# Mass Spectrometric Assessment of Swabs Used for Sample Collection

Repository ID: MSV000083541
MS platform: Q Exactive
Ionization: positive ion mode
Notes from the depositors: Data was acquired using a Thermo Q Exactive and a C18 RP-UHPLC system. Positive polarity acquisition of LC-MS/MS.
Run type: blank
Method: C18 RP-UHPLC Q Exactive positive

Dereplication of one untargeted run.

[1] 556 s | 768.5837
> 57.0703:6 "C4H9+"
> 71.0858:3
> 171.1381:76 "C10H19O2+"
> 172.1415:3
> 199.1694:100 "C12H23O2+"
> 200.1729:5
> 227.2009:94 "C14H27O2+"
> 228.2045:6
> 255.2319:66 "C16H31O2+"
> 256.2357:4
Call: C40H82NO12+; most likely C40H78O12 as [M+NH4]+. No structure assigned. Likely class: Glycerolipids. (p = 0.99).
Candidates for C40H78O12 [M+NH4]+, with the chance of each: CCCCCCCCCCCC(=O)OCCOCCOCCOCCOCCOCCOCCOCCOCCOC(=O)CCCCCCCCC 0.44; CCCCCCCCCCCCCC(=O)OCCOCCOCCOCCOCCOCCOCCOCCOCCOC(=O)CCCCCCC (in silico) 0.08; not listed 0.48

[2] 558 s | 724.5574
> 57.0703:3
> 71.0858:3
> 81.0700:2
> 95.0856:3
> 171.1380:25 "C10H19O2+"
> 199.1694:100 "C12H23O2+"
> 200.1727:5
> 227.2008:93 "C14H27O2+"
> 228.2042:6
> 255.2319:21 "C16H31O2+"
Call: C38H78NO11+; most likely C38H74O11 as [M+NH4]+. No structure assigned. Likely class: Glycerolipids. (p = 0.99).
Candidates for C38H74O11 [M+NH4]+, with the chance of each: CCCCCCCCCCCC(=O)OCCOCCOCCOCCOCCOCCOCCOCCOC(=O)CCCCCCCCC 0.48; CCCCCCCCCCCCCC(=O)OCCOCCOCCOCCOCCOCCOCCOCCOC(=O)CCCCCCC (in silico) 0.06; not listed 0.46

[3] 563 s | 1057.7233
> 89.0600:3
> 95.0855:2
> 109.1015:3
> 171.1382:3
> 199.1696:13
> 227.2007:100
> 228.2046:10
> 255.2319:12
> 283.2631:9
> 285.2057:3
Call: No confident match or formula.

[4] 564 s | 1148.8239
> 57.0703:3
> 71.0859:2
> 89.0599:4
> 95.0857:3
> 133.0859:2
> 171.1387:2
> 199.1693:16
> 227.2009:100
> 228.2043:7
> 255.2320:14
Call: Not annotated.

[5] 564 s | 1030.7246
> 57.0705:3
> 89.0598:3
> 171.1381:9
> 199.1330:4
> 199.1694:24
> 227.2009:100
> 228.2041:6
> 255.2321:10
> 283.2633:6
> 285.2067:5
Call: No annotation.

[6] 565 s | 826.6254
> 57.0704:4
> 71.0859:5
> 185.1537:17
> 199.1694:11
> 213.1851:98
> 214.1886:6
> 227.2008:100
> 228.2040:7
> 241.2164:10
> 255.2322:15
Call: Unknown.

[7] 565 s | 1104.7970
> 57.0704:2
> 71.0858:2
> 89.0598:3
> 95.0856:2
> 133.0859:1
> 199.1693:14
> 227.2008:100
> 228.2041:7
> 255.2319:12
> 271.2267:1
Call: No annotation.

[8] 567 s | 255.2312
> 57.0704:10 "C4H9+ (C12H22O2 lost)"
> 67.0545:1 "C5H7+ (C11H24O2 lost)"
> 69.0701:3 "C5H9+ (C11H22O2 lost)"
> 71.0860:6 "C5H11+ (C11H20O2 lost)"
> 73.0286:1 "C3H5O2+ (C13H26 lost)"
> 81.0701:4 "C6H9+ (C10H22O2 lost)"
> 83.0856:1 "C6H11+ (C10H20O2 lost)"
> 85.1013:4 "C6H13+ (C10H18O2 lost)"
> 95.0856:4 "C7H11+ (C9H20O2 lost)"
> 255.2320:100 "C16H31O2+ (precursor)"
Call: Composition C16H31O2+; not identified further. Likely class: Fatty Acyls. (p = 1.00)
